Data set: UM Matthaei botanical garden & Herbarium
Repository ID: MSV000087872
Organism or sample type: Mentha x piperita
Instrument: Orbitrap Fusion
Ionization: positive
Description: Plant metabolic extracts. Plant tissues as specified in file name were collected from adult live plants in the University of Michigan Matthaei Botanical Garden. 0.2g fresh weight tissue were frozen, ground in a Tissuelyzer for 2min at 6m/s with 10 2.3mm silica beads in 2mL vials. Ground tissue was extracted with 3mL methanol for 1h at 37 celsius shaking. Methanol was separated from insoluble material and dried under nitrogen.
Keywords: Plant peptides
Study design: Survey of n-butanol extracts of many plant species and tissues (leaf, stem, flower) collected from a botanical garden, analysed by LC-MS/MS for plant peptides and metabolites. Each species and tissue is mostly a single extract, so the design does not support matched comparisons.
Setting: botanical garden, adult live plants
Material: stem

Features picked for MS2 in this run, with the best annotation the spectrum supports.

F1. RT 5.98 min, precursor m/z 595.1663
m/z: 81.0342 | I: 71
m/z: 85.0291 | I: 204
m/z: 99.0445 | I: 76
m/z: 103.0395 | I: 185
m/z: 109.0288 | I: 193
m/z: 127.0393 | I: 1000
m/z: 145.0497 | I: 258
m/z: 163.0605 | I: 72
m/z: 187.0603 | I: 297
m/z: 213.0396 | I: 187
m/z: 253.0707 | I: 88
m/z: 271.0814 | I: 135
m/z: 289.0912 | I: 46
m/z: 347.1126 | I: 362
The ion is C27H31O15+.
Peaks: 347.1126 C18H19O7+; 271.0814 C12H15O7+; 253.0707 C12H13O6+; 213.0396 C9H9O6+; 187.0603 C8H11O5+; 163.0605 C6H11O5+; 145.0497 C6H9O4+; 127.0393 C6H7O3+; 109.0288 C6H5O2+; 103.0395 C4H7O3+; 99.0445 C5H7O2+; 85.0291 C4H5O2+; 81.0342 C5H5O+

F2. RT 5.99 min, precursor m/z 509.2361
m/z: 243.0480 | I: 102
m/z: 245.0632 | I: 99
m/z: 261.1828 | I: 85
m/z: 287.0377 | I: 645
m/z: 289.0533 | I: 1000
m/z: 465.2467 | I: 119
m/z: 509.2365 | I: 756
C24H38NaO10+; most likely C24H38O10 as [M+Na]+. No structure assigned.
Peaks: 509.2365 C24H38NaO10+ (precursor); 465.2467 C23H38NaO8+; 289.0533 C9H14NaO9+; 287.0377 C9H12NaO9+; 261.1828 C15H26NaO2+; 245.0632 C8H14NaO7+; 243.0480 C8H12NaO7+

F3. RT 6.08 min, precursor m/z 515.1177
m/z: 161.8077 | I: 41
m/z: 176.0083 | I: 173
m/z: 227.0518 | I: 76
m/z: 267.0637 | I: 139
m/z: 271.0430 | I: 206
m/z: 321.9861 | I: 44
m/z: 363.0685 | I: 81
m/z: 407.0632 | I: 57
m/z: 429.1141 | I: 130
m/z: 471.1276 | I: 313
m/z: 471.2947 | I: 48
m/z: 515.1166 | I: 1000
C23H24NaO12+; most likely C23H24O12 as [M+Na]+. No structure assigned.
Peaks: 515.1166 C23H24NaO12+ (precursor); 471.1276 C22H24NaO10+; 363.0685 C15H16NaO9+; 271.0430 C9H12NaO8+; 267.0637 C14H12NaO4+; 176.0083 C7H5NaO4+•

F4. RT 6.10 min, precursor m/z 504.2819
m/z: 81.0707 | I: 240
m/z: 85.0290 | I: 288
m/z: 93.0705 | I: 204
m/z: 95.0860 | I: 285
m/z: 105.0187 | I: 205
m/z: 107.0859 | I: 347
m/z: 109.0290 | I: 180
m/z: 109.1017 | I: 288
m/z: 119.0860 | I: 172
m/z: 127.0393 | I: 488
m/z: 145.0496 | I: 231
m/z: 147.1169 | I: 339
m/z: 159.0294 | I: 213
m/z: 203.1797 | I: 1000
C24H42NO10+; most likely C24H38O10 as [M+NH4]+. No structure assigned.
Peaks: 203.1797 C15H23+; 159.0294 C6H7O5+; 147.1169 C11H15+; 145.0496 C6H9O4+; 127.0393 C6H7O3+; 119.0860 C9H11+; 109.1017 C8H13+; 109.0290 C6H5O2+; 107.0859 C8H11+; 105.0187 C3H5O4+; 95.0860 C7H11+; 93.0705 C7H9+; 85.0290 C4H5O2+; 81.0707 C6H9+

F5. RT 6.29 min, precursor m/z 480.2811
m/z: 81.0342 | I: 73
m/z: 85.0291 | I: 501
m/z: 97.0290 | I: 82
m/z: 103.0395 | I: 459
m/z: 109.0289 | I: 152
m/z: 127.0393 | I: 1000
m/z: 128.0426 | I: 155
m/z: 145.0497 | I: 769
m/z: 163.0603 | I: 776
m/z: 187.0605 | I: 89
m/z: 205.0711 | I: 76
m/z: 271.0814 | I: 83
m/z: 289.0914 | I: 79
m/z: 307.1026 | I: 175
C22H42NO10+; most likely C22H38O10 as [M+NH4]+. No structure assigned.
Peaks: 307.1026 C12H19O9+; 205.0711 C8H13O6+; 187.0605 C8H11O5+; 163.0603 C6H11O5+; 145.0497 C6H9O4+; 127.0393 C6H7O3+; 109.0289 C6H5O2+; 103.0395 C4H7O3+; 97.0290 C5H5O2+; 85.0291 C4H5O2+; 81.0342 C5H5O+

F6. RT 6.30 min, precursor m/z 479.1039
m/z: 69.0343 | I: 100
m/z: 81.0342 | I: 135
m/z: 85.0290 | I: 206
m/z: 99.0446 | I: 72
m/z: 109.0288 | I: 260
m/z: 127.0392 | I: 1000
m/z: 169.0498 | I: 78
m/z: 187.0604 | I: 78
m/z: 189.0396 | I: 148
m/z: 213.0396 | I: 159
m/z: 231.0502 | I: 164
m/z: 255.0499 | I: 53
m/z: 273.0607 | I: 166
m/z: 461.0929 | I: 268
Best ion formula, uncertain: C18H23O15+.
Peaks: 461.0929 C18H21O14+; 273.0607 C11H13O8+; 255.0499 C11H11O7+; 231.0502 C9H11O7+; 213.0396 C9H9O6+; 189.0396 C7H9O6+; 187.0604 C8H11O5+; 169.0498 C8H9O4+; 127.0392 C6H7O3+; 109.0288 C6H5O2+; 99.0446 C5H7O2+; 85.0290 C4H5O2+; 81.0342 C5H5O+; 69.0343 C4H5O+

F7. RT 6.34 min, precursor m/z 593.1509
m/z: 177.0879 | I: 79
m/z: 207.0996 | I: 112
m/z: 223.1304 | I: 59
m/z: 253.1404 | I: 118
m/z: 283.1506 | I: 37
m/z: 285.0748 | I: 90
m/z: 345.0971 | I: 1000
The ion is C27H29O15+.
Peaks: 345.0971 C18H17O7+

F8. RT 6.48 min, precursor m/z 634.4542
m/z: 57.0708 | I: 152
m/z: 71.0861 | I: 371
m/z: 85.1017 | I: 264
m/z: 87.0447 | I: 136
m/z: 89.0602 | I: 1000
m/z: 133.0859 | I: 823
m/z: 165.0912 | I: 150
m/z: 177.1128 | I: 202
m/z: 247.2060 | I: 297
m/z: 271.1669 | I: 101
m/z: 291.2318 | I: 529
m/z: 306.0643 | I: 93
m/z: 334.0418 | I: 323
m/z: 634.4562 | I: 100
[M+NH4]+ of C33H60O10. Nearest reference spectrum Nonoxynol-9, CCCCCCCCCc1ccc(OCCOCCOCCOCCOCCOCCOCCOCCOCCO)cc1; the fit is partial, so an isomer is as likely.
Peaks: 634.4562 C33H64NO10+ (precursor); 291.2318 C19H31O2+; 247.2060 C17H27O+; 177.1128 C8H17O4+; 165.0912 C10H13O2+; 133.0859 C6H13O3+; 89.0602 C4H9O2+; 87.0447 C4H7O2+; 85.1017 C6H13+; 71.0861 C5H11+; 57.0708 C4H9+

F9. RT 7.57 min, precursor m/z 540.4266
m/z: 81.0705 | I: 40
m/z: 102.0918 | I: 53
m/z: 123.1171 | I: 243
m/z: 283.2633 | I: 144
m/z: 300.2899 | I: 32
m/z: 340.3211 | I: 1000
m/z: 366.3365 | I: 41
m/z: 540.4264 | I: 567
The ion is C31H58NO6+.
Peaks: 540.4264 C31H58NO6+ (precursor); 366.3365 C23H44NO2+; 340.3211 C21H42NO2+; 283.2633 C18H35O2+; 123.1171 C9H15+; 102.0918 C5H12NO+; 81.0705 C6H9+

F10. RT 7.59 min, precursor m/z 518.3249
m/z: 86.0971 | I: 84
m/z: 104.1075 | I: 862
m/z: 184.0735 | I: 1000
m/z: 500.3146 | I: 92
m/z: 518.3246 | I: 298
Level 3: LPC 18:3 | C26H48NO7P | [M+H]+.
Peaks: 518.3246 C26H49NO7P+ (precursor); 500.3146 C26H47NO6P+; 184.0735 C5H15NO4P+; 104.1075 C5H14NO+; 86.0971 C5H12N+

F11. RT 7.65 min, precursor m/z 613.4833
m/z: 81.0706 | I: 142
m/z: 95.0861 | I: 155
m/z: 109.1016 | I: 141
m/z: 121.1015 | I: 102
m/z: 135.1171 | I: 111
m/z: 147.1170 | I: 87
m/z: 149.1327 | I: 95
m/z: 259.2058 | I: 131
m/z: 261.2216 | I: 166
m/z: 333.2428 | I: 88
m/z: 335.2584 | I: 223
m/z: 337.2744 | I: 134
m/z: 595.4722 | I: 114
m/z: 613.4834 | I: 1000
C39H65O5+; most likely C39H64O5 as [M+H]+. No structure assigned.
Peaks: 613.4834 C39H65O5+ (precursor); 595.4722 C39H63O4+; 337.2744 C21H37O3+; 335.2584 C21H35O3+; 333.2428 C21H33O3+; 261.2216 C18H29O+; 259.2058 C18H27O+; 149.1327 C11H17+; 147.1170 C11H15+; 135.1171 C10H15+; 121.1015 C9H13+; 109.1016 C8H13+; 95.0861 C7H11+; 81.0706 C6H9+

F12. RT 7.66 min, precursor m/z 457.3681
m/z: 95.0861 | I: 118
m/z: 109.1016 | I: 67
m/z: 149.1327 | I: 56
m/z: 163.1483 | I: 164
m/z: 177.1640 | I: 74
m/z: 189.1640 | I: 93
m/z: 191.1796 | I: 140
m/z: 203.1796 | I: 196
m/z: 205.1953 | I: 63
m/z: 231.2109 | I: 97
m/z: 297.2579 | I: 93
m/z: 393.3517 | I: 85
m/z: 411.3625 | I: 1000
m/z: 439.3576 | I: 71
C30H49O3+; most likely C30H48O3 as [M+H]+. No structure assigned. Class: Prenol lipids.
Candidates for C30H48O3 [M+H]+, with the chance of each: Oleanolic acid, CC1(C)CCC2(C(=O)O)CCC3(C)C(=CCC4C5(C)CCC(O)C(C)(C)C5CCC43C)C2C1, p=0.30; Ursolic acid, CC1CCC2(C(=O)O)CCC3(C)C(=CCC4C5(C)CCC(O)C(C)(C)C5CCC43C)C2C1C, p=0.15; CC(C)=C1CCC2(C(=O)O)CCC3(C)C(CCC4C5(C)CCC(O)C(C)(C)C5CCC43C)C12, p=0.08; 28-oxoallobetulin, CC1(C)CCC23CCC4(C)C(CCC5C6(C)CCC(O)C(C)(C)C6CCC54C)C2C1OC3=O, p=0.04; Maprounic acid, CC1(C)CCC2(C(=O)O)CC=C3C(C)(CCC4C3(C)CCC3C(C)(C)C(O)CCC43C)C2C1, p=0.03; something else, p=0.40
Peaks: 439.3576 C30H47O2+; 411.3625 C29H47O+; 393.3517 C29H45+; 297.2579 C22H33+; 231.2109 C17H27+; 205.1953 C15H25+; 203.1796 C15H23+; 191.1796 C14H23+; 189.1640 C14H21+; 177.1640 C13H21+; 163.1483 C12H19+; 149.1327 C11H17+; 109.1016 C8H13+; 95.0861 C7H11+

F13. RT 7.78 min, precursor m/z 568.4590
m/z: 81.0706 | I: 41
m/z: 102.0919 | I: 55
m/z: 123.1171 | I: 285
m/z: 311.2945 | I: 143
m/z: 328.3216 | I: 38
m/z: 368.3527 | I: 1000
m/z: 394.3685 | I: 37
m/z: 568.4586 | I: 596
C33H62NO6+; most likely C33H61NO6 as [M+H]+. No structure assigned.
Candidates for C33H61NO6 [M+H]+, with the chance of each: CCCCCCCCCCCCCCCCCC(=O)OCCN1C(C)(C)CC(OC(=O)CCC(=O)O)CC1(C)C (in silico), p=0.22; something else, p=0.78
Peaks: 568.4586 C33H62NO6+ (precursor); 368.3527 C23H46NO2+; 311.2945 C20H39O2+; 123.1171 C9H15+; 102.0919 C5H12NO+; 81.0706 C6H9+

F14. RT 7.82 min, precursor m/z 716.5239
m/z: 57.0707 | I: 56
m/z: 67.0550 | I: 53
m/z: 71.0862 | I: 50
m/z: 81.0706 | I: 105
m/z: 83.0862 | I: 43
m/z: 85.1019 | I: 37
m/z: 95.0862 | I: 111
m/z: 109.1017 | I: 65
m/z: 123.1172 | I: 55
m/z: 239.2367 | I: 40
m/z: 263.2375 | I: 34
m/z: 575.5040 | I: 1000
phosphatidylethanolamine; PE 34:2; C39H74NO8P; [M+H]+.
Peaks: 575.5040 C37H67O4+; 123.1172 C9H15+; 109.1017 C8H13+; 95.0862 C7H11+; 83.0862 C6H11+; 81.0706 C6H9+; 71.0862 C5H11+; 67.0550 C5H7+; 57.0707 C4H9+

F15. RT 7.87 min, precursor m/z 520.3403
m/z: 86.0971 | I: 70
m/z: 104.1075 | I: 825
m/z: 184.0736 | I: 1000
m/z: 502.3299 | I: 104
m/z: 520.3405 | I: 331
Fragments are those of a lysophosphatidylcholine. Mass fits LPC 18:2, C26H50NO7P, as [M+H]+.
Peaks: 520.3405 C26H51NO7P+ (precursor); 502.3299 C26H49NO6P+; 184.0736 C5H15NO4P+; 104.1075 C5H14NO+; 86.0971 C5H12N+

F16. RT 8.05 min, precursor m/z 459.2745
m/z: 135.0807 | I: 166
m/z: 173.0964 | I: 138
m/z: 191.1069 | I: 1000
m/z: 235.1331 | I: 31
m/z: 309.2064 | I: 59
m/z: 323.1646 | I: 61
The ion is C27H39O6+.
Peaks: 309.2064 C18H29O4+; 191.1069 C12H15O2+; 173.0964 C12H13O+; 135.0807 C9H11O+

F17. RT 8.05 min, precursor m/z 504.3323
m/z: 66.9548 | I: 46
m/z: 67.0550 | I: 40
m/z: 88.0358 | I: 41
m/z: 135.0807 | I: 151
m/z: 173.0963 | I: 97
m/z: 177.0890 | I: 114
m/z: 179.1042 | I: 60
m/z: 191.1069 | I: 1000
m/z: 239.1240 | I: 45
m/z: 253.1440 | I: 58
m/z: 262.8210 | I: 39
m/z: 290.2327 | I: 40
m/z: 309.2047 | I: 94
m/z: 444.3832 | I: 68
C29H46NO6+; most likely C29H42O6 as [M+NH4]+. No structure assigned. Class: Benzene and substituted derivatives.
Peaks: 290.2327 C15H32NO4+; 253.1440 C14H21O4+; 191.1069 C12H15O2+; 173.0963 C12H13O+; 135.0807 C9H11O+

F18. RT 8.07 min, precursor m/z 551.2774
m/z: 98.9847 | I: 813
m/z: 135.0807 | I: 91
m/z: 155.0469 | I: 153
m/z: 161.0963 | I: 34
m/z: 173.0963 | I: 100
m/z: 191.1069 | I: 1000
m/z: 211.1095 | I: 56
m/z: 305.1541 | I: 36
C29H44O8P+; most likely C29H43O8P as [M+H]+. No structure assigned.
Candidates for C29H43O8P [M+H]+, with the chance of each: CCCCOP(=O)(OCCCC)OCC(O)COc1ccc(C(C)(C)c2ccc(OCC3CO3)cc2)cc1 (in silico), p=0.20; something else, p=0.80
Peaks: 211.1095 C8H20O4P+; 191.1069 C12H15O2+; 173.0963 C12H13O+; 155.0469 C4H12O4P+; 135.0807 C9H11O+; 98.9847 H4O4P+

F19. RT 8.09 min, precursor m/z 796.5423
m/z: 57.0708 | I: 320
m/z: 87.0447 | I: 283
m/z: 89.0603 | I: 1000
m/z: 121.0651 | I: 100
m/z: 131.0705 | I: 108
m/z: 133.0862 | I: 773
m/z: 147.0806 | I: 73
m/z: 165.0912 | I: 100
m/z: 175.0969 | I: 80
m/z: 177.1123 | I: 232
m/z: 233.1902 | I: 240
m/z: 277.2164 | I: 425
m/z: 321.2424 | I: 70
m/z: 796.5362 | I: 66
C40H78NO14+; most likely C40H74O14 as [M+NH4]+. No structure assigned.
Candidates for C40H74O14 [M+NH4]+, with the chance of each: Triton X-100.13, CC(C)(C)CC(C)(C)c1ccc(OCCOCCOCCOCCOCCOCCOCCOCCOCCOCCOCCOCCOCCO)cc1, p=0.48; CCCCCCCCc1ccc(OCCOCCOCCOCCOCCOCCOCCOCCOCCOCCOCCOCCOCCO)cc1, p=0.15; something else, p=0.37
Peaks: 796.5362 C40H78NO14+ (precursor); 321.2424 C20H33O3+; 277.2164 C18H29O2+; 233.1902 C16H25O+; 177.1123 C8H17O4+; 175.0969 C8H15O4+; 165.0912 C10H13O2+; 147.0806 C10H11O+; 133.0862 C6H13O3+; 131.0705 C6H11O3+; 121.0651 C8H9O+; 89.0603 C4H9O2+; 87.0447 C4H7O2+; 57.0708 C4H9+

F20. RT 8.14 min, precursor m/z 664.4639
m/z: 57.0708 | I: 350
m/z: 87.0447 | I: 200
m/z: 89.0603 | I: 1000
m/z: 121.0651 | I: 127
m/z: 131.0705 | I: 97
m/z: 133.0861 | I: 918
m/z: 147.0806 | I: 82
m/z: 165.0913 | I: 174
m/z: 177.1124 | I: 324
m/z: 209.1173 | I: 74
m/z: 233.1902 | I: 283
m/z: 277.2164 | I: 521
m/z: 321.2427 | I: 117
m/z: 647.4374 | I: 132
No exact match. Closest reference: Nonoxynol-9, CCCCCCCCCc1ccc(OCCOCCOCCOCCOCCOCCOCCOCCOCCO)cc1 ([M+NH4]+ 634.4525), shifted by +30.0106 (+CH2O). So [M+NH4]+ of C34H62O11. The formula is firmer than the structure.
Peaks: 647.4374 C34H63O11+; 321.2427 C20H33O3+; 277.2164 C18H29O2+; 209.1173 C12H17O3+; 177.1124 C8H17O4+; 165.0913 C10H13O2+; 147.0806 C10H11O+; 133.0861 C6H13O3+; 131.0705 C6H11O3+; 121.0651 C8H9O+; 89.0603 C4H9O2+; 87.0447 C4H7O2+; 57.0708 C4H9+

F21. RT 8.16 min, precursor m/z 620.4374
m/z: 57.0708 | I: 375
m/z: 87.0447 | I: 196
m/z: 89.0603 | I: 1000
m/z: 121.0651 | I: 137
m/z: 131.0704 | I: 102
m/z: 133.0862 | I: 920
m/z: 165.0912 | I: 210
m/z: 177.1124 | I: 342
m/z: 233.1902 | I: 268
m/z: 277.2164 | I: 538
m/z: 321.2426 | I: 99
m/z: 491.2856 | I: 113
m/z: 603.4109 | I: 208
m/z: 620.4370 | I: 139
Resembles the [M+NH4]+ spectrum of Nonoxynol-9 (CCCCCCCCCc1ccc(OCCOCCOCCOCCOCCOCCOCCOCCOCCO)cc1, m/z 634.4525); the precursor differs by -CH2. Formula C32H58O10, [M+NH4]+. Likely change: one CH2 fewer (demethylated form or lower homolog). Treat the relationship as a lead only.
Peaks: 620.4370 C32H62NO10+ (precursor); 603.4109 C32H59O10+; 491.2856 C24H43O10+; 321.2426 C20H33O3+; 277.2164 C18H29O2+; 233.1902 C16H25O+; 177.1124 C8H17O4+; 165.0912 C10H13O2+; 133.0862 C6H13O3+; 131.0704 C6H11O3+; 121.0651 C8H9O+; 89.0603 C4H9O2+; 87.0447 C4H7O2+; 57.0708 C4H9+

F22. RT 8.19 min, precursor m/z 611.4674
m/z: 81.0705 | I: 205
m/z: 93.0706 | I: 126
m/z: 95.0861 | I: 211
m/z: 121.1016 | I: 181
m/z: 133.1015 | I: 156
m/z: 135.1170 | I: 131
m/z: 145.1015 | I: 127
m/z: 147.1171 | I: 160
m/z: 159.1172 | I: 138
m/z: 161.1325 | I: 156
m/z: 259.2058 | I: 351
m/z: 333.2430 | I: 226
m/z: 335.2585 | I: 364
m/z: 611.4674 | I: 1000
Level 3: related to DG 36:6, with -H2 (-2.0157 Da). Likely C39H62O5, observed as [M+H]+. Probably two fewer hydrogens (one more ring or double bond); the site is not known. Treat the relationship as a lead only.
Peaks: 611.4674 C39H63O5+ (precursor); 335.2585 C21H35O3+; 333.2430 C21H33O3+; 259.2058 C18H27O+; 161.1325 C12H17+; 159.1172 C12H15+; 147.1171 C11H15+; 145.1015 C11H13+; 135.1170 C10H15+; 133.1015 C10H13+; 121.1016 C9H13+; 95.0861 C7H11+; 93.0706 C7H9+; 81.0705 C6H9+

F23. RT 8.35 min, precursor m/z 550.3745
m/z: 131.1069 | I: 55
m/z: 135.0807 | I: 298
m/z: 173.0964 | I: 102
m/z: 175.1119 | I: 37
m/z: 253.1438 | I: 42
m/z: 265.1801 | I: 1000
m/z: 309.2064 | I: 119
The ion is C31H52NO7+.
Peaks: 309.2064 C18H29O4+; 265.1801 C16H25O3+; 253.1438 C14H21O4+; 173.0964 C12H13O+; 135.0807 C9H11O+; 131.1069 C7H15O2+
